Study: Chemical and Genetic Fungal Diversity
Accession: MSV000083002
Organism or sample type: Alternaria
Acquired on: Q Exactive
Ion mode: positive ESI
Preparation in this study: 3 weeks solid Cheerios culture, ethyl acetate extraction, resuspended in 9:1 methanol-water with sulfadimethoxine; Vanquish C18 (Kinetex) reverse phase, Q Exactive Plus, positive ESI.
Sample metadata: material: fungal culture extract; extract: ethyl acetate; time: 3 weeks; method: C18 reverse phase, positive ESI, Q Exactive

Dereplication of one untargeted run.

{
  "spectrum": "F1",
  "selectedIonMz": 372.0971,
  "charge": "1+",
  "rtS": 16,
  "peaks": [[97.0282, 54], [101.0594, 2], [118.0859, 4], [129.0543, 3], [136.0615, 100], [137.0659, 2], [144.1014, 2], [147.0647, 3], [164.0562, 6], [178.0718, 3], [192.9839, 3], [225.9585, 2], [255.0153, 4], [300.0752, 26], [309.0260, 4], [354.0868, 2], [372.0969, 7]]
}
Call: Likely formula C13H17N5O6S ([M+H]+, ion C13H18N5O6S+). Class: 5'-deoxyribonucleosides.
Candidates for C13H17N5O6S [M+H]+, with the chance of each: 0.12 Nc1ncnc2c1ncn2C1OC(CS(=O)CCC(=O)O)C(O)C1O (in silico) | 0.88 something else

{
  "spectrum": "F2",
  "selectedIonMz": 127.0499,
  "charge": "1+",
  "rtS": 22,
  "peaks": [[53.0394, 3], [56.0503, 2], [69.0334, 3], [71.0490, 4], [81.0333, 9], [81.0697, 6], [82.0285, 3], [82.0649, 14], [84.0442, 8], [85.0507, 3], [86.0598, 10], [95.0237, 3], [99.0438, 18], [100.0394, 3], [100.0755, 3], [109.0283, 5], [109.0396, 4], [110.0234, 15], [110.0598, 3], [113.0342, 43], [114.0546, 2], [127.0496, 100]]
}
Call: Assigned ions: 113.0342 C4H5N2O2+, 110.0234 C5H4NO2+, 109.0396 C5H5N2O+, 100.0394 C4H6NO2+, 84.0442 C4H6NO+, 71.0490 C4H7O+. Likely formula C5H6N2O2 ([M+H]+, ion C5H7N2O2+).
Candidates for C5H6N2O2 [M+H]+, with the chance of each: 0.23 Thymine, Cc1cnc(O)nc1O | 0.03 6-methyl-1H-pyrimidine-2,4-dione, Cc1cc(=O)[nH]c(=O)[nH]1 | 0.74 something else

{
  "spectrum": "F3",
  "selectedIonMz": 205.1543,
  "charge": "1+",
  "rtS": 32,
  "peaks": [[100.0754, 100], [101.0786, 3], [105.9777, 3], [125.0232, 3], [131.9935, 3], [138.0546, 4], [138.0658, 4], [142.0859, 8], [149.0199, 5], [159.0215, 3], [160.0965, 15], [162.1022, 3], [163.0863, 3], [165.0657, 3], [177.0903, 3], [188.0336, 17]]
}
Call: Ion formula C9H21N2O3+; adduct and structure open.

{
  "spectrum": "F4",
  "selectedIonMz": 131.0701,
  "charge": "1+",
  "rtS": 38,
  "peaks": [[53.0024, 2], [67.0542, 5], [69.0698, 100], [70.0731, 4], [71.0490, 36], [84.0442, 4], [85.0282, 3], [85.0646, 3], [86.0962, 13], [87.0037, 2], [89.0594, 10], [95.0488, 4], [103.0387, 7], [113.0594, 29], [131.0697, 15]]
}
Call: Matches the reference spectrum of Mevalolactone. Formula C6H10O3, ion [M+H]+, structure CC1(O)CCOC(=O)C1. Isomers are not excluded.

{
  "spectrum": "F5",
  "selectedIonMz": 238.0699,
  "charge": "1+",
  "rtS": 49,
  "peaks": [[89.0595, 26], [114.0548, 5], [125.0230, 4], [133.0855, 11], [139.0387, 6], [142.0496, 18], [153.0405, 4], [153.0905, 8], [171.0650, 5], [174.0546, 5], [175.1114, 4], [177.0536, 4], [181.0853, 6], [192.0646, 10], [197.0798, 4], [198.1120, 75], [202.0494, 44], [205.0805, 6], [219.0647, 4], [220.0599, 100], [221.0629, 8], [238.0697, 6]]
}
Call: Assigned ions: 220.0599 C11H10NO4+, 202.0494 C11H8NO3+, 192.0646 C10H10NO3+, 142.0496 C6H8NO3+. Likely formula C11H11NO5 ([M+H]+, ion C11H12NO5+).

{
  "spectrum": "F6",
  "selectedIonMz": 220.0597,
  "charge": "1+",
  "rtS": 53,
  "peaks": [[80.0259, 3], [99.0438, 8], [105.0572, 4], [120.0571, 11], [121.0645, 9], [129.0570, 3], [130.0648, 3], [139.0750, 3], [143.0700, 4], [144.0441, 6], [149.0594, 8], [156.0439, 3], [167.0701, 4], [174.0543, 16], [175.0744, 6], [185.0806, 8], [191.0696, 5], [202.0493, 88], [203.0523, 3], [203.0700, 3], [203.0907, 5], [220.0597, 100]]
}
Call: Ion formula C11H10NO4+; adduct and structure open.

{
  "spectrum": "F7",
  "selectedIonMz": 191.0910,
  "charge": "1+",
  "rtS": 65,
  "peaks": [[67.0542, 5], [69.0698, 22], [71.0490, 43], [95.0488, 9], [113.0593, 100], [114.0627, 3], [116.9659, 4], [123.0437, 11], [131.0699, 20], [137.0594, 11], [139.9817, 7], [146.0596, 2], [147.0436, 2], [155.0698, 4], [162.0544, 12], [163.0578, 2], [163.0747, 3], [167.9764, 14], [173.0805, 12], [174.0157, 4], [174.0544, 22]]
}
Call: Likely formula C8H14O5 ([M+H]+, ion C8H15O5+).

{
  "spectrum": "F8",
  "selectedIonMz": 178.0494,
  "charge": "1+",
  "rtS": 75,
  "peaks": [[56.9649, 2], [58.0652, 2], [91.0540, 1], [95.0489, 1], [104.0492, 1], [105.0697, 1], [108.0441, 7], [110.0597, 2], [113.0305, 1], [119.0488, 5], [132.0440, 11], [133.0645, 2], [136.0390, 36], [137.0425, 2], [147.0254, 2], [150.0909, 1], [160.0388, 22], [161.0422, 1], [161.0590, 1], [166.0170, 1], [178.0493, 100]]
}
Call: Fragment formulas: 160.0388 C9H6NO2+, 136.0390 C7H6NO2+, 132.0440 C8H6NO+. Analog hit: N-Acetyl Mesalazine | CC(=O)Nc1ccc(O)c(C(=O)O)c1 | [M+H]+ | delta -18.0106 | -H2O. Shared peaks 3, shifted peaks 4. Ion formula C9H8NO3+. The scaffold is a hypothesis.

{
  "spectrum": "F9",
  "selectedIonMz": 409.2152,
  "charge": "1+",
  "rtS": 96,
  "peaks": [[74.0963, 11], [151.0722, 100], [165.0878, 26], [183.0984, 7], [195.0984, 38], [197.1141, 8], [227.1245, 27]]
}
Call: Not annotated.

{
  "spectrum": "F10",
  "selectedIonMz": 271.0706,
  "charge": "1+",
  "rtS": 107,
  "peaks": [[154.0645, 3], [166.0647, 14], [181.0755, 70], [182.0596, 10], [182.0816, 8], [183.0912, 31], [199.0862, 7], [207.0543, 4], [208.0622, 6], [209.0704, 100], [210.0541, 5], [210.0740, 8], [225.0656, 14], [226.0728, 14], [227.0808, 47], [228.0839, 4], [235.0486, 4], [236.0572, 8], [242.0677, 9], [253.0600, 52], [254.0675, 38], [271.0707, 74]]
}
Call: Fragments: 253.0600 C14H9N2O3+, 209.0704 C13H9N2O+, 181.0755 C12H9N2+. Likely formula C14H10N2O4 ([M+H]+, ion C14H11N2O4+).
Candidates for C14H10N2O4 [M+H]+, with the chance of each: 0.18 5,10-dihydrophenazine-2,7-dicarboxylic acid, O=C(O)c1ccc2c(c1)Nc1ccc(C(=O)O)cc1N2 | 0.12 5,5a-dihydrophenazine-1,6-dicarboxylic acid, O=C(O)C1=CC=CC2=Nc3c(cccc3C(=O)O)NC12 | 0.06 10H-phenazine-1,5-dicarboxylic acid, O=C(O)c1cccc2c1Nc1ccccc1N2C(=O)O | 0.03 1,10-phenanthroline-1,10-dicarboxylic acid, O=C(O)N1C=CC=c2ccc3c(c21)N(C(=O)O)C=CC=3 | 0.61 something else

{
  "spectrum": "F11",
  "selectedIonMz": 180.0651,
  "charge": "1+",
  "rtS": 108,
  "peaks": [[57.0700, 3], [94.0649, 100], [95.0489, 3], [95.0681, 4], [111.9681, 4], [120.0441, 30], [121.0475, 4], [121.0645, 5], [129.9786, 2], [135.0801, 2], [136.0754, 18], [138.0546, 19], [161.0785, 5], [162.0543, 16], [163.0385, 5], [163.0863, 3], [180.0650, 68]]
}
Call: [M+H]+ of C9H9NO3. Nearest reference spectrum 4-Acetamidobenzoic acid, CC(=O)Nc1ccc(C(=O)O)cc1; the fit is partial, so an isomer is as likely. Belongs to Benzenoids / Benzene and substituted derivatives.

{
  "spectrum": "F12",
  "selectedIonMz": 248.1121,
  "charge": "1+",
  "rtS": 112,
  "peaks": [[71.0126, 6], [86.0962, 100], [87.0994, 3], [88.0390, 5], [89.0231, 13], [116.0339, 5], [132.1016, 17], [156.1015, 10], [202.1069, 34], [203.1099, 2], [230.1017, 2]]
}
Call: Peaks explained: 202.1069 C9H16NO4+, 86.0962 C5H12N+. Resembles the [M+H]+ spectrum of 2-(3-carboxypropanoylamino)-3-methylpentanoic acid (CCC(C)C(NC(=O)CCC(=O)O)C(=O)O, m/z 232.1179); the precursor differs by +O. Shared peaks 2, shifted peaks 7. Likely C10H17NO6, observed as [M+H]+. Treat the relationship as a lead only.

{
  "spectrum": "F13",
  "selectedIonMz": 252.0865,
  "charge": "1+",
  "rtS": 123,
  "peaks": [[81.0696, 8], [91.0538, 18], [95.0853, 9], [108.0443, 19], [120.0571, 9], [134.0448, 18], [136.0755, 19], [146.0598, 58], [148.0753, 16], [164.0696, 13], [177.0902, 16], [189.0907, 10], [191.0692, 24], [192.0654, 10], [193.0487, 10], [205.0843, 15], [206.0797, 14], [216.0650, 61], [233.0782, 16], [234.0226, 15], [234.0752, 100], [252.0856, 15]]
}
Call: Likely formula C12H13NO5 ([M+H]+, ion C12H14NO5+).
Candidates for C12H13NO5 [M+H]+, with the chance of each: 0.16 Phenylacetylaspartic acid, O=C(O)CC(NC(=O)Cc1ccccc1)C(=O)O | 0.84 something else

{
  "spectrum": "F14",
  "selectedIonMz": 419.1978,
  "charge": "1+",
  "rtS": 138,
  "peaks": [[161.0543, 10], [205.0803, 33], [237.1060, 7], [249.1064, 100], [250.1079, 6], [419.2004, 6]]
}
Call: Unknown.

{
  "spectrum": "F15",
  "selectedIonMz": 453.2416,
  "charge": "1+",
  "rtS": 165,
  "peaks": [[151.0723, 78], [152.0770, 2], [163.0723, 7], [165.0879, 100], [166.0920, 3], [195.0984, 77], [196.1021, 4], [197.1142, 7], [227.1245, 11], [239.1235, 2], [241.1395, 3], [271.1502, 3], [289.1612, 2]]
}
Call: Unknown.

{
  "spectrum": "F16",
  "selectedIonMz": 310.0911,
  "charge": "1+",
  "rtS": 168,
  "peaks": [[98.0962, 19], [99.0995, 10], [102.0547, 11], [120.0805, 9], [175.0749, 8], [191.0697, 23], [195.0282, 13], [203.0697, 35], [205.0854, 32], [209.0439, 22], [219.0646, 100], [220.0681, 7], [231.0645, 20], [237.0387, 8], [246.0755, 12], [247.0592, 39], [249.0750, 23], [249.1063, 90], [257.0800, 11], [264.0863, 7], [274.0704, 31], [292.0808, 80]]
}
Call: Fragments: 292.0808 C14H14NO6+, 247.0592 C13H11O5+, 219.0646 C12H11O4+. Ion formula C14H16NO7+; adduct and structure open.

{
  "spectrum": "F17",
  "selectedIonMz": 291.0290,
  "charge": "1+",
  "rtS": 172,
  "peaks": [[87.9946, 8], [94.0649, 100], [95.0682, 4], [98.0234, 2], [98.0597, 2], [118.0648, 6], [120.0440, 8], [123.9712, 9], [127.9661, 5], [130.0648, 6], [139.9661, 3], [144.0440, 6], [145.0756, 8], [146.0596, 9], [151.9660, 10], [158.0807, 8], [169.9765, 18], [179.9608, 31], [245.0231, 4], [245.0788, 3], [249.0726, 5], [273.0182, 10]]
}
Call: Likely formula C11H12Cl2N2O3 ([M+H]+, ion C11H13Cl2N2O3+).
Candidates for C11H12Cl2N2O3 [M+H]+, with the chance of each: 0.13 Nc1ccc(C(=O)C(CO)NC(=O)C(Cl)Cl)cc1 | 0.11 O=C(NC(CO)C(=O)Nc1ccccc1)C(Cl)Cl (in silico) | 0.76 something else

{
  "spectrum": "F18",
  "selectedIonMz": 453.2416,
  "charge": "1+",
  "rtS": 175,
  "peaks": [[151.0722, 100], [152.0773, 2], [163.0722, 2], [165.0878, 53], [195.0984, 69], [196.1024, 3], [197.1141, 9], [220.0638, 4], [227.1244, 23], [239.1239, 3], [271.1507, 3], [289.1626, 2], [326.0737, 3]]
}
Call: No annotation.

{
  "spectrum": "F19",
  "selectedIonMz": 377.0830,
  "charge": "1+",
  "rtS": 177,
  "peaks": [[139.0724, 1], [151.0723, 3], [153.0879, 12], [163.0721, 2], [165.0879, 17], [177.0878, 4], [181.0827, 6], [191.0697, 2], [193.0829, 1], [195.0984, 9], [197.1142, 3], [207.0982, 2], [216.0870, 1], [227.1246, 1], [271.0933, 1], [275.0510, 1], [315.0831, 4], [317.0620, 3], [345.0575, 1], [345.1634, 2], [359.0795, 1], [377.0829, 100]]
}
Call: Likely formula C16H18O9 ([M+Na]+, ion C16H18NaO9+).

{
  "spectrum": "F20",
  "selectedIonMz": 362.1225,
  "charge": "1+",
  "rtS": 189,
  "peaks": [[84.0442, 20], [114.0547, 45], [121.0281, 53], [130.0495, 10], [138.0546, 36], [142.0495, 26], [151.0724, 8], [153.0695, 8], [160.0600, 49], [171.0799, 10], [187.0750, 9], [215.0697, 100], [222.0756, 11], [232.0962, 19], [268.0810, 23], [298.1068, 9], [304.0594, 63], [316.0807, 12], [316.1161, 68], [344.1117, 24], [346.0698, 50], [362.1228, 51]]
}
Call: Likely formula C18H19NO7 ([M+H]+, ion C18H20NO7+).

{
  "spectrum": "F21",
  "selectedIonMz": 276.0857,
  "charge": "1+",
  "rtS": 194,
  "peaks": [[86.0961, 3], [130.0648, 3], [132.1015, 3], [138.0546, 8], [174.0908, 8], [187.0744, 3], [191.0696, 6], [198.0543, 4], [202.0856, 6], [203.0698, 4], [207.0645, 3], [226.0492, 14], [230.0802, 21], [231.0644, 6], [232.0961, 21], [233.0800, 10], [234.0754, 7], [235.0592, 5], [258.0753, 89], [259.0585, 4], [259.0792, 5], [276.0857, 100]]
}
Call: Ion formula C14H14NO5+; adduct and structure open.

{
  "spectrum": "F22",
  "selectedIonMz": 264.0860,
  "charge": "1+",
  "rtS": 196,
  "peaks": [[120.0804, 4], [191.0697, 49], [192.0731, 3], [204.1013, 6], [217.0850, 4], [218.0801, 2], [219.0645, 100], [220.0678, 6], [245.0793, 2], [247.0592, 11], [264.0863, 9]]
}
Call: Peaks explained: 247.0592 C13H11O5+, 219.0645 C12H11O4+, 191.0697 C11H11O3+. Ion formula probably C13H14NO5+.

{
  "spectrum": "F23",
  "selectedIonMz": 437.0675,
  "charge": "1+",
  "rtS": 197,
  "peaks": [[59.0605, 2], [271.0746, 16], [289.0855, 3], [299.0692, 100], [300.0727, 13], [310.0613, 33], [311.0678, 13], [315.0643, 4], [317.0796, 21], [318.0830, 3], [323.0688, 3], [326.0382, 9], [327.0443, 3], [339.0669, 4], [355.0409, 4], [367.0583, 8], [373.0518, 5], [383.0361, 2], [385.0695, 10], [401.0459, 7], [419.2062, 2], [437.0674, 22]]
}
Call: No annotation.

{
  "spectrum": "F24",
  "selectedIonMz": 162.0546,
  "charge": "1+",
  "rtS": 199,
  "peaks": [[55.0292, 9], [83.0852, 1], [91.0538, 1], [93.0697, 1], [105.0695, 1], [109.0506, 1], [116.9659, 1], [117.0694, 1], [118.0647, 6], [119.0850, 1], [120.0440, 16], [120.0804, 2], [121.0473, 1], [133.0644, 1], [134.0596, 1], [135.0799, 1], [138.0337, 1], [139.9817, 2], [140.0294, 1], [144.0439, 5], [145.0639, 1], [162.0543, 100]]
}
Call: Peaks explained: 120.0440 C7H6NO+, 118.0647 C8H8N+. Ion formula C9H8NO2+; adduct and structure open.

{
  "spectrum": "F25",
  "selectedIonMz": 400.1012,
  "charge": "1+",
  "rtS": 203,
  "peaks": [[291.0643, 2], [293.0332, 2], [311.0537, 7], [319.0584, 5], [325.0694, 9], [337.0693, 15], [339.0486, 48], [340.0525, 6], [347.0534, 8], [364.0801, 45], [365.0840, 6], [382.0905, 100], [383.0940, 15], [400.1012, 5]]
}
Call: Likely formula C20H17NO8 ([M+H]+, ion C20H18NO8+).
